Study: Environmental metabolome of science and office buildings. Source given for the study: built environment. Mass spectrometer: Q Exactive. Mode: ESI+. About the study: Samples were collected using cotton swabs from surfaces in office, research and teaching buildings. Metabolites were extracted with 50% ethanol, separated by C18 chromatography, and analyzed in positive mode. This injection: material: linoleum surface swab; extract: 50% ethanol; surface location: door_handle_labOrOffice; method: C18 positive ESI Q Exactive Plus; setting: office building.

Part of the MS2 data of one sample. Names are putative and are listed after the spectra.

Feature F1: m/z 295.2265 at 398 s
{55.0546, 14} [C4H7+]
{57.0701, 15} [C4H9+]
{67.0543, 27} [C5H7+]
{69.0700, 22} [C5H9+]
{71.0856, 34} [C5H11+]
{79.0542, 13} [C6H7+]
{81.0699, 46} [C6H9+]
{83.0855, 26} [C6H11+]
{93.0699, 34} [C7H9+]
{95.0490, 14} [C6H7O+]
{95.0855, 32} [C7H11+]
{97.0648, 13} [C6H9O+ (loss of C12H22O2)]
{97.1013, 18} [C7H13+ (loss of C11H18O3)]
{99.0804, 33} [C6H11O+ (loss of C12H20O2)]
{105.0335, 100} [C7H5O+ (loss of C11H26O2)]
{107.0854, 24} [C8H11+ (loss of C10H20O3)]
{109.1012, 25} [C8H13+ (loss of C10H18O3)]
{111.0803, 24} [C7H11O+ (loss of C11H20O2)]
{119.0856, 19} [C9H11+ (loss of C9H20O3)]
{121.1011, 27} [C9H13+ (loss of C9H18O3)]
{125.0960, 24} [C8H13O+ (loss of C10H18O2)]
{127.1116, 13} [C8H15O+ (loss of C10H16O2)]
{133.1011, 19} [C10H13+ (loss of C8H18O3)]
{135.1168, 25} [C10H15+ (loss of C8H16O3)]
{147.1165, 16} [C11H15+ (loss of C7H16O3)]
{149.0596, 25} [C9H9O2+ (loss of C9H22O)]
{149.1324, 19} [C11H17+ (loss of C7H14O3)]
{151.1118, 23} [C10H15O+ (loss of C8H16O2)]
{161.1321, 17} [C12H17+ (loss of C6H14O3)]
{163.0277, 24}
{165.1271, 14} [C11H17O+ (loss of C7H14O2)]
{197.0127, 14}
{209.1166, 16} [C12H17O3+ (loss of C6H14)]
{259.2054, 14} [C18H27O+ (loss of 2 H2O)]
{277.2159, 72} [C18H29O2+ (loss of H2O)]
{295.2263, 42} [precursor]
Feature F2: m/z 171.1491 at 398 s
{55.0546, 2}
{72.0444, 29} [C3H6NO+ (loss of C6H13N)]
{83.0854, 9} [C6H11+ (loss of C3H8N2O)]
{84.0443, 16} [C4H6NO+ (loss of C5H13N)]
{89.0708, 60} [C3H9N2O+ (loss of C6H10)]
{90.0741, 2}
{107.0856, 2}
{109.1011, 2}
{125.0960, 2}
{130.0498, 28}
{130.9661, 2}
{148.0185, 3}
{148.9768, 6}
{153.0910, 3}
{171.1490, 100} [precursor]
Feature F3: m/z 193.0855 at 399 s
{58.0653, 6}
{81.0699, 11} [C6H9+ (loss of C5H4O3)]
{83.0491, 5} [C5H7O+ (loss of C6H6O2)]
{87.0441, 6} [C4H7O2+ (loss of C7H6O)]
{91.0540, 5} [C7H7+ (loss of C4H6O3)]
{93.0698, 10} [C7H9+ (loss of C4H4O3)]
{95.0855, 11} [C7H11+ (loss of C4H2O3)]
{105.0334, 66} [C7H5O+ (loss of C4H8O2)]
{105.0698, 28} [C8H9+ (loss of C3H4O3)]
{107.0855, 12} [C8H11+ (loss of C3H2O3)]
{109.1012, 6} [C8H13+ (loss of C3O3)]
{111.0440, 6} [C6H7O2+ (loss of C5H6O)]
{119.0855, 12} [C9H11+ (loss of C2H2O3)]
{123.0803, 5} [C8H11O+ (loss of C3H2O2)]
{125.0598, 8} [C7H9O2+ (loss of C4H4O)]
{125.9642, 5}
{128.0191, 5}
{133.0646, 41} [C9H9O+ (loss of C2H4O2)]
{133.1010, 25}
{135.0439, 18} [C8H7O2+ (loss of C3H6O)]
{135.0803, 13} [C9H11O+ (loss of C2H2O2)]
{135.1166, 19}
{147.0807, 5} [C10H11O+ (loss of CH2O2)]
{147.1166, 18}
{149.0234, 11} [C8H5O3+ (loss of C3H8)]
{149.0596, 100} [C9H9O2+ (loss of C2H4O)]
{151.0751, 7} [C9H11O2+ (loss of C2H2O)]
{151.1118, 7}
{152.0163, 7}
{153.0545, 20} [C8H9O3+ (loss of C3H4)]
{153.0911, 6}
{155.9745, 7}
{161.0595, 65} [C10H9O2+ (loss of CH4O)]
{175.1114, 11}
{175.1477, 16}
{193.0854, 22} [precursor]
Feature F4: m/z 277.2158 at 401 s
{55.0545, 6} [C4H7+]
{67.0543, 19} [C5H7+]
{69.0699, 10} [C5H9+]
{71.0855, 39} [C5H11+]
{79.0542, 25} [C6H7+ (loss of C12H22O2)]
{81.0699, 34} [C6H9+ (loss of C12H20O2)]
{83.0854, 9} [C6H11+ (loss of C12H18O2)]
{91.0541, 12} [C7H7+ (loss of C11H22O2)]
{93.0698, 52} [C7H9+ (loss of C11H20O2)]
{95.0854, 28} [C7H11+ (loss of C11H18O2)]
{97.0647, 5} [C6H9O+ (loss of C12H20O)]
{97.1011, 5} [C7H13+ (loss of C11H16O2)]
{99.0804, 30} [C6H11O+ (loss of C12H18O)]
{105.0698, 14} [C8H9+ (loss of C10H20O2)]
{107.0489, 5} [C7H7O+ (loss of C11H22O)]
{107.0854, 38} [C8H11+ (loss of C10H18O2)]
{109.1011, 12} [C8H13+ (loss of C10H16O2)]
{119.0854, 12} [C9H11+ (loss of C9H18O2)]
{121.1011, 45} [C9H13+ (loss of C9H16O2)]
{131.0858, 5} [C10H11+ (loss of C8H18O2)]
{133.1011, 11} [C10H13+ (loss of C8H16O2)]
{135.1167, 56} [C10H15+ (loss of C8H14O2)]
{145.1014, 6} [C11H13+ (loss of C7H16O2)]
{147.1167, 8} [C11H15+ (loss of C7H14O2)]
{149.1323, 21} [C11H17+ (loss of C7H12O2)]
{151.1116, 13} [C10H15O+ (loss of C8H14O)]
{161.1323, 12} [C12H17+ (loss of C6H12O2)]
{163.1117, 7} [C11H15O+ (loss of C7H14O)]
{163.1479, 6} [C12H19+ (loss of C6H10O2)]
{179.1071, 7} [C11H15O2+ (loss of C7H14)]
{179.1429, 56} [C12H19O+ (loss of C6H10O)]
{221.1532, 6} [C14H21O2+ (loss of C4H8)]
{235.1689, 33} [C15H23O2+ (loss of C3H6)]
{236.1725, 5}
{259.2061, 7} [C18H27O+ (loss of H2O)]
{277.2158, 100} [precursor]
Feature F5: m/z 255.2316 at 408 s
{55.0546, 29} [C4H7+]
{57.0701, 100} [C4H9+ (loss of C12H22O2)]
{67.0543, 18} [C5H7+ (loss of C11H24O2)]
{69.0699, 75} [C5H9+ (loss of C11H22O2)]
{71.0855, 67} [C5H11+ (loss of C11H20O2)]
{81.0699, 58} [C6H9+ (loss of C10H22O2)]
{83.0854, 81} [C6H11+ (loss of C10H20O2)]
{85.0649, 13} [C5H9O+ (loss of C11H22O)]
{85.1011, 36} [C6H13+ (loss of C10H18O2)]
{93.0698, 24} [C7H9+ (loss of C9H22O2)]
{95.0854, 67} [C7H11+ (loss of C9H20O2)]
{97.0648, 35} [C6H9O+ (loss of C10H22O)]
{97.1012, 63} [C7H13+ (loss of C9H18O2)]
{99.0442, 11} [C5H7O2+ (loss of C11H24)]
{105.0335, 29}
{107.0855, 35} [C8H11+ (loss of C8H20O2)]
{109.1012, 38} [C8H13+ (loss of C8H18O2)]
{111.0441, 13}
{111.0803, 31} [C7H11O+ (loss of C9H20O)]
{111.1168, 24} [C8H15+ (loss of C8H16O2)]
{121.1011, 50} [C9H13+ (loss of C7H18O2)]
{123.1167, 24} [C9H15+ (loss of C7H16O2)]
{125.0959, 30} [C8H13O+ (loss of C8H18O)]
{135.1168, 60} [C10H15+ (loss of C6H16O2)]
{137.1323, 13} [C10H17+ (loss of C6H14O2)]
{139.1117, 31} [C9H15O+ (loss of C7H16O)]
{143.1069, 10} [C8H15O2+ (loss of C8H16)]
{149.1323, 46}
{153.1274, 27} [C10H17O+ (loss of C6H14O)]
{163.1480, 29}
{167.1435, 18} [C11H19O+ (loss of C5H12O)]
{177.1638, 14} [C13H21+ (loss of C3H10O2)]
{181.1586, 11} [C12H21O+ (loss of C4H10O)]
{219.2106, 69} [C16H27+ (loss of 2 H2O)]
{237.2213, 41} [C16H29O+ (loss of H2O)]
{255.2336, 13} [precursor]

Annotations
F1 (295.2265): Ion C18H31O3+, likely [M+H]+ of C18H30O3; structure open.
F2 (171.1491): Ion C9H19N2O+, likely [M+H]+ of C9H18N2O; structure open. (p = 0.91).
Chance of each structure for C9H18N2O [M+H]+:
3-Cyclohexyl-1,1-dimethylurea, CN(C)C(=O)NC1CCCCC1 0.14
none of these 0.86
F3 (193.0855): Composition C11H13O3+; not identified further. (p = 1.00)
F4 (277.2158): Composition C18H29O2+; not identified further. (p = 1.00)
F5 (255.2316): Composition C16H31O2+; not identified further. (p = 1.00)
